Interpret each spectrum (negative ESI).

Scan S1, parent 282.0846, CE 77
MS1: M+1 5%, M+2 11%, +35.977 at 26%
59.014=0.023; 61.988=1.000; 62.985=0.023; 66.010=0.035; 91.957=0.016; 108.021=0.023; 133.016=0.050; 150.042=0.536 C5H4N5O-; 200.948=0.017; 201.026=0.040 C5H5N4O5-; 282.085=0.076 C10H12N5O5- precursor
Best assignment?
Composition C10H12N5O5-; not identified further. Estimated probability 0.99. Elutes at 306 s.

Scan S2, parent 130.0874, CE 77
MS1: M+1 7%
86.025=0.103 C3H4NO2-; 88.040=0.012 C3H6NO2-; 130.087=1.000 C6H12NO2- precursor
Annotation?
Composition C6H12NO2-; not identified further. Class: Carboxylic acids and derivatives. Possibly formed in the source. Estimated probability 1.00. Elutes at 308 s.

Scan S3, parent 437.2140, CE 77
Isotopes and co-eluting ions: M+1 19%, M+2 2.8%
71.014=0.083 C3H3O2-; 71.050=0.042 C4H7O-; 88.040=0.744 C3H6NO2-; 146.082=0.360 C6H12NO3-; 218.104=1.000 C9H16NO5-
Identity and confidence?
Composition C18H33N2O10-; not identified further. Estimated probability 1.00. Elutes at 308 s.

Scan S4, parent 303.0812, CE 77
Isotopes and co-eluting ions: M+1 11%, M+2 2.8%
61.988=1.000; 71.014=0.058 C3H3O2-; 71.050=0.024; 88.040=0.508 C3H6NO2-; 146.082=0.255 C6H12NO3-; 173.018=0.016; 218.103=0.375; 303.083=0.067 C9H16N2NaO8- precursor
Identity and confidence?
Composition C9H16N2NaO8-; not identified further. Another ion of the same compound would help confirm this. Estimated probability 0.94. Elutes at 309 s.

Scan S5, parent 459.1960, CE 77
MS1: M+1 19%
59.014=0.017; 71.014=0.097 C3H3O2-; 71.050=0.052 C4H7O-; 88.040=0.999 C3H6NO2-; 99.045=0.019; 138.017=0.040; 146.082=0.455 C6H12NO3-; 200.078=0.025; 210.063=0.052 C6H12NO7-; 218.104=1.000 C9H16NO5-; 240.073=0.039; 240.086=0.067 C9H15NNaO5-; 258.084=0.075 C7H16NO9-; 459.194=0.128 C18H32N2NaO10- precursor
Best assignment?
Composition C18H32N2NaO10-; not identified further. Another ion of the same compound would help confirm this. Estimated probability 0.98. Elutes at 309 s.

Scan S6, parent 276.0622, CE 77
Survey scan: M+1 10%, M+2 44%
59.014=0.018; 61.988=0.019; 71.014=0.097 C3H3O2-; 71.050=0.052 C4H7O-; 88.040=1.000 C3H6NO2-; 134.971=0.017; 140.072=0.026; 146.082=0.462 C6H12NO3-; 163.997=0.021; 166.063=0.033; 218.104=0.877 C9H16NO5-; 227.067=0.024; 258.084=0.034; 276.064=0.141 C9H16ClNNaO5- precursor
What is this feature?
Composition C9H16ClNNaO5-; not identified further. Another ion of the same compound would help confirm this. Estimated probability 0.98. Elutes at 309 s.

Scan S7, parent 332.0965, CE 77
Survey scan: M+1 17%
59.014=0.059 C2H3O2-; 61.988=0.197; 68.996=0.564 CF3-; 104.121=0.062; 112.986=1.000 C2F3O2-; 175.202=0.055
What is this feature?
Composition C11H17F3NO7-; not identified further. Another ion of the same compound would help confirm this. Estimated probability 0.98. Elutes at 310 s.

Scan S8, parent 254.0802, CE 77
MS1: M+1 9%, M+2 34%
61.988=0.076; 71.014=0.092 C3H3O2-; 71.050=0.079 C4H7O- (piece *C(C)(C)CO); 88.040=0.999 C3H6NO2-; 99.045=0.017; 116.072=0.015; 146.082=0.535 C6H12NO3- (piece *NC(=O)C(O)C(C)(C)CO); 218.103=1.000 C9H16NO5-; 219.107=0.012
What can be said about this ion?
C9H17NO5, seen as [M+Cl]-; assigned to pantothenic acid, CC(C)(CO)C(O)C(=O)NCCC(=O)O. Estimated probability 0.97. Elutes at 313 s.
Candidates for C9H17NO5 [M+Cl]-, with the chance of each: 0.97 pantothenic acid, CC(C)(CO)C(O)C(=O)NCCC(=O)O; 0.03 none of these

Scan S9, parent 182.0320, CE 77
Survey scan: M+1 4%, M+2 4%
41.999=0.956 CNO-; 49.030=0.031; 56.994=0.028; 69.009=0.511 C2HN2O-; 96.020=0.979 C3H2N3O-; 111.031=0.208; 112.015=0.146 C3H2N3O2-; 122.024=0.026; 139.026=1.000 C4H3N4O2-; 182.032=0.143 C5H4N5O3- precursor
What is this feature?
C5H4N5O3-; most likely C5H5N5O3 as [M-H]-. No structure assigned. Estimated probability 0.99. Elutes at 314 s.
Candidates for C5H5N5O3 [M-H]-, with the chance of each: 0.19 Spiroiminodihydantoin, NC1=NC2(NC(=O)NC2=O)C(=O)N1; 0.13 5-amino-3,7-dihydropurine-2,6,8-trione, NC12NC(=O)N=C1NC(=O)NC2=O; 0.07 2-amino-4-hydroxy-1,9-dihydropurine-6,8-dione, NC1=NC2(O)NC(=O)N=C2C(=O)N1; 0.05 2-amino-2-hydroxy-1,9-dihydropurine-6,8-dione, NC1(O)N=C2NC(=O)N=C2C(=O)N1; 0.05 6-(hydroxyamino)-7,9-dihydro-1H-purine-2,8-dione, O=c1nc2[nH]c(=O)[nH]c2c(NO)[nH]1; 0.51 none of these

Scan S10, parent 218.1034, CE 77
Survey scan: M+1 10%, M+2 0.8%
71.014=0.124 C3H3O2-; 71.050=0.122 C4H7O- (piece *C(C)(C)CO); 88.040=1.000 C3H6NO2-; 99.045=0.035 C5H7O2-; 116.035=0.011 C4H6NO3- (piece *C(=O)NCCC(=O)O); 116.072=0.023 C5H10NO2-; 136.108=0.014; 146.082=0.628 C6H12NO3- (piece *NC(=O)C(O)C(C)(C)CO); 218.104=0.274 C9H16NO5- precursor
What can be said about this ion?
pantothenic acid, C9H17NO5, [M-H]-, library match (level 2). SMILES CC(C)(CO)C(O)C(=O)NCCC(=O)O Co-elutes with S8, which gives this ion as a fragment: possibly formed in the source. Elutes at 314 s.

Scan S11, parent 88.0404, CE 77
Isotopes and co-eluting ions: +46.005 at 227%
41.003=0.082 C2HO-; 43.019=0.433 C2H3O-; 59.014=0.104 C2H3O2-; 88.040=1.000 C3H6NO2- precursor
Identity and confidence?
Composition C3H6NO2-; not identified further. Possibly formed in the source. Estimated probability 1.00. Elutes at 314 s.

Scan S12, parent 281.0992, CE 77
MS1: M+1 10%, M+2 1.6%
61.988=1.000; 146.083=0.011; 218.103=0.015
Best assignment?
Composition C9H17N2O8-; not identified further. Estimated probability 0.96. Elutes at 315 s.

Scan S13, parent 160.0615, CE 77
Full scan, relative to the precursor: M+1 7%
41.003=0.019 C2HO-; 41.999=0.023 CNO- cyanate; 59.014=0.022; 61.988=0.043; 64.001=0.015; 70.030=0.150 C3H4NO-; 72.046=0.056 C3H6NO-; 74.025=1.000 C2H4NO2- glycinate; 93.957=0.014; 98.025=0.315 C4H4NO2-; 98.061=0.041; 116.035=0.355 C4H6NO3-; 128.003=0.016; 160.062=0.108 C6H10NO4- precursor
What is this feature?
Level 2: C6H11NO4 | [M-H]- | CC(=O)NC(C(=O)O)C(C)O. Elutes at 315 s.

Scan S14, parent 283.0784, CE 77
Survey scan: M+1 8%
57.976=0.012; 59.014=0.210 C2H3O2-; 61.988=1.000; 157.036=0.020; 201.026=0.179 C4H9O9-
Best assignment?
Formula only (level 4): ion C8H15N2O9-; adduct uncertain. Elutes at 317 s.

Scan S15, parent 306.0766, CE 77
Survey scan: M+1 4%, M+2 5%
58.996=0.088 C2H3S-; 59.014=0.298 C2H3O2-; 61.988=1.000; 84.960=0.077; 100.041=0.136 C4H6NO2-; 105.885=0.098; 148.044=0.929 C5H10NO2S-; 164.072=0.231 C9H10NO2-; 193.236=0.081; 229.135=0.222; 229.980=0.103
Identity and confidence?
Formula only (level 4): ion C10H16N3O6S-; adduct uncertain. Elutes at 321 s.

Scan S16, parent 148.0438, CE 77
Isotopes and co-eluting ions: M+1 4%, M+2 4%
46.996=1.000 CH3S-; 100.040=0.029; 103.957=0.018; 148.044=0.075 C5H10NO2S- precursor
What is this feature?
C5H11NO2S, seen as [M-H]-; assigned to Methionine, CSCCC(N)C(=O)O. Estimated probability 0.90. Elutes at 322 s.
Candidates for C5H11NO2S [M-H]-, with the chance of each: 0.90 Methionine, CSCCC(N)C(=O)O; 0.10 none of these

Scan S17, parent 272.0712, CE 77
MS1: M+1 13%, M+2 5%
61.988=0.167; 74.025=0.270 C2H4NO2-; 82.030=0.112 C4H4NO-; 88.040=0.074 C3H6NO2-; 109.077=0.052 C6H9N2-; 111.057=0.084 C5H7N2O-; 116.018=0.051 C4H6NOS-; 137.072=0.217 C7H9N2O-; 160.007=0.202 C5H6NO3S-; 163.051=0.098 C8H7N2O2-; 194.094=0.216 C9H12N3O2-; 226.084=0.125 C9H12N3O4-; 238.084=1.000 C10H12N3O4-; 272.072=0.054 C10H14N3O4S- precursor
Best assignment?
Composition C10H14N3O4S-; not identified further. Estimated probability 0.99. Elutes at 323 s.

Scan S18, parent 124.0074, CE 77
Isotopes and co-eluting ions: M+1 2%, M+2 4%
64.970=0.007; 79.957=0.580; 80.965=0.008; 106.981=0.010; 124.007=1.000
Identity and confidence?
C2H7NO3S, seen as [M-H]-; assigned to Taurine, NCCS(=O)(=O)O. Estimated probability 0.97. Elutes at 337 s.
Candidates for C2H7NO3S [M-H]-, with the chance of each: 0.97 Taurine, NCCS(=O)(=O)O; 0.03 none of these

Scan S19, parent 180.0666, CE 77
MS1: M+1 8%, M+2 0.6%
44.998=0.011; 59.014=0.027; 60.017=0.012; 71.014=0.015; 72.009=0.274 C2H2NO2-; 74.025=0.024 C2H4NO2- glycinate; 93.035=0.171 C6H5O- (piece *c1ccc(O)cc1); 106.043=0.020; 107.050=0.014 C7H7O- (piece *Cc1ccc(O)cc1); 119.050=0.429 C8H7O-; 134.061=0.021 C8H8NO-; 162.056=0.013 C9H8NO2-; 163.040=0.655 C9H7O3-; 180.067=1.000 C9H10NO3- precursor
Which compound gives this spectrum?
[M-H]- of Tyrosine (C9H11NO3); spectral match. NC(Cc1ccc(O)cc1)C(=O)O. Elutes at 339 s.

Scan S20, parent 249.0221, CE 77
79.957=0.348; 83.878=0.115; 124.007=1.000 C2H6NO3S-; 168.972=0.109
Best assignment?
Composition C4H13N2O6S2-; not identified further. Another ion of the same compound would help confirm this. Estimated probability 0.98. Elutes at 340 s.

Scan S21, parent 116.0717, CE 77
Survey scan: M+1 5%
41.999=0.008 CNO-; 72.045=0.005 C3H6NO-; 73.030=0.034 C3H5O2-; 74.025=0.023 C2H4NO2-; 98.025=0.005; 99.926=0.022; 116.072=1.000 C5H10NO2- precursor
What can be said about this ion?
C5H10NO2-; most likely C5H11NO2 as [M-H]-. No structure assigned. Estimated probability 0.97. Elutes at 340 s.
Candidates for C5H11NO2 [M-H]-, with the chance of each: 0.10 VALINE, CC(C)C(N)C(=O)O; 0.90 none of these

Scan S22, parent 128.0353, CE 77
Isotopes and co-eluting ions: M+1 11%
82.030=0.021 C4H4NO-; 84.046=0.006 C4H6NO-; 128.035=1.000 C5H6NO3- precursor
Annotation?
Composition C5H6NO3-; not identified further. Estimated probability 1.00. Elutes at 341 s.

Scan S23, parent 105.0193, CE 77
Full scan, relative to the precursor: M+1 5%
41.003=0.014 C2HO-; 43.019=0.010; 44.976=0.007; 44.998=0.133 CHO2-; 59.014=0.103 C2H3O2-; 59.997=0.020; 72.993=0.291 C2HO3-; 75.009=0.056 C2H3O3-; 79.901=0.007; 93.936=0.008; 100.005=0.007; 103.004=0.011; 105.019=1.000 C3H5O4- precursor
Identity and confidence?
Composition C3H5O4-; not identified further. Estimated probability 1.00. Elutes at 341 s.

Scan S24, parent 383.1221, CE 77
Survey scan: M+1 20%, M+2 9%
59.014=0.053; 61.988=0.091; 72.009=0.042 C2H2NO2-; 93.035=0.054 C6H5O-; 117.005=0.084; 119.051=0.064 C8H7O-; 121.089=0.040; 163.040=0.170 C9H7O3-; 180.067=1.000 C9H10NO3-; 202.049=0.311 C9H9NNaO3-; 203.053=0.059; 205.059=0.054; 207.074=0.101; 383.122=0.084 C18H20N2NaO6- precursor
What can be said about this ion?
Level 3: C9H11NO3 | [2M+Na-2H]- | Tyrosine or isomer | NC(Cc1ccc(O)cc1)C(=O)O. Elutes at 341 s.

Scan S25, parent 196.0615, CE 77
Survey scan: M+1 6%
57.035=0.027 C3H5O-; 78.959=0.167; 83.014=0.049 C4H3O2-; 86.025=0.065 C3H4NO2-; 90.035=0.105 C6H4N-; 92.051=0.029 C6H6N-; 94.030=0.126 C5H4NO-; 96.970=0.210; 108.022=0.130 C6H4O2-•; 109.030=0.093 C6H5O2-; 134.061=0.443 C8H8NO-; 135.045=0.036 C8H7O2-; 152.072=0.130 C8H10NO2-; 196.062=1.000 C9H10NO4- precursor
Best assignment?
C9H10NO4-; most likely C9H11NO4 as [M-H]-. No structure assigned. Estimated probability 0.99. Elutes at 342 s.
Candidates for C9H11NO4 [M-H]-, with the chance of each: 0.14 O=C1C=CC2(O)CC(C(=O)O)NC2C1; 0.05 3-aminotricyclo[2.2.1.02,6]heptane-1,3-dicarboxylic acid, NC1(C(=O)O)C2CC3C1C3(C(=O)O)C2; 0.03 6-aminotricyclo[3.2.0.01,3]heptane-4,6-dicarboxylic acid, NC1(C(=O)O)CC23CC2C(C(=O)O)C13; 0.78 none of these

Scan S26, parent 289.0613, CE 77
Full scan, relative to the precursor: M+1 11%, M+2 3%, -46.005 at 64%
74.025=0.263 C2H4NO2-; 97.041=0.149 C4H5N2O-; 98.025=0.118 C4H4NO2-; 99.056=0.258 C4H7N2O-; 113.036=1.000 C4H5N2O2-; 123.056=0.156 C6H7N2O-; 137.072=0.317 C7H9N2O-; 143.046=0.185 C5H7N2O3-; 149.036=0.215 C7H5N2O2-; 153.067=0.255 C7H9N2O2-; 162.067=0.172 C8H8N3O-; 180.078=0.653 C8H10N3O2-; 214.029=0.130 C7H8N3O3S-; 224.068=0.433 C9H10N3O4-
Best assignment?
Composition C9H13N4O5S-; not identified further. Class: Carboxylic acids and derivatives. Estimated probability 0.99. Elutes at 342 s.

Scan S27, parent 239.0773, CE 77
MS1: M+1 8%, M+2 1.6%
59.014=1.000 C2H3O2-; 71.014=0.237 C3H3O2-; 89.024=0.382 C3H5O3-; 100.018=0.032; 101.025=0.141 C4H5O3-; 113.024=0.073 C5H5O3-; 119.035=0.110 C4H7O4-; 121.041=0.036; 141.017=0.101; 179.056=0.171 C6H11O6-
Which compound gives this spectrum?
Composition C8H15O8-; not identified further. Estimated probability 0.99. Elutes at 343 s.

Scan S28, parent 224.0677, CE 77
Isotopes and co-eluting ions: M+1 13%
74.025=0.151 C2H4NO2-; 84.046=0.050 C4H6NO-; 97.041=0.226 C4H5N2O-; 98.025=0.056 C4H4NO2-; 99.056=0.366 C4H7N2O-; 113.036=1.000 C4H5N2O2-; 137.072=0.288 C7H9N2O-; 143.046=0.150 C5H7N2O3-; 149.036=0.121 C7H5N2O2-; 151.051=0.062 C7H7N2O2-; 153.067=0.221 C7H9N2O2-; 162.067=0.182 C8H8N3O-; 180.078=0.323 C8H10N3O2-; 224.068=0.062 C9H10N3O4- precursor
Which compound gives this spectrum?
Composition C9H10N3O4-; not identified further. Estimated probability 1.00. Elutes at 343 s.

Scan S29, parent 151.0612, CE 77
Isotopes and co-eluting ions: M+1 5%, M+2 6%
59.014=1.000 C2H3O2-; 78.959=0.332; 79.958=0.275; 80.965=0.067; 91.990=0.067; 95.998=0.065
Identity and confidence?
Composition C5H11O5-; not identified further. Estimated probability 1.00. Elutes at 344 s.

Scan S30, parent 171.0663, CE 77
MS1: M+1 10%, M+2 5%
41.999=0.014; 59.014=0.028; 71.014=0.034; 127.077=1.000 C7H11O2-; 135.945=0.041; 171.066=0.187 C8H11O4- precursor
Best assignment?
C8H11O4-; most likely C8H12O4 as [M-H]-. No structure assigned. Estimated probability 0.99. Elutes at 345 s.

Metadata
Species: Mus musculus
Mass spectrometer: Thermo orbitrap exploris 240
Sample: material: differentiated brown adipocytes; time: 6 h; genotype: MBC knockout; treatment: 13C-labelled BCAA (Leu, Ile, Val) tracer; Cell; chromatography: HILIC; ACQUITY UPLC BEH Amide (100 × 2.1mm, 1.7um)
Data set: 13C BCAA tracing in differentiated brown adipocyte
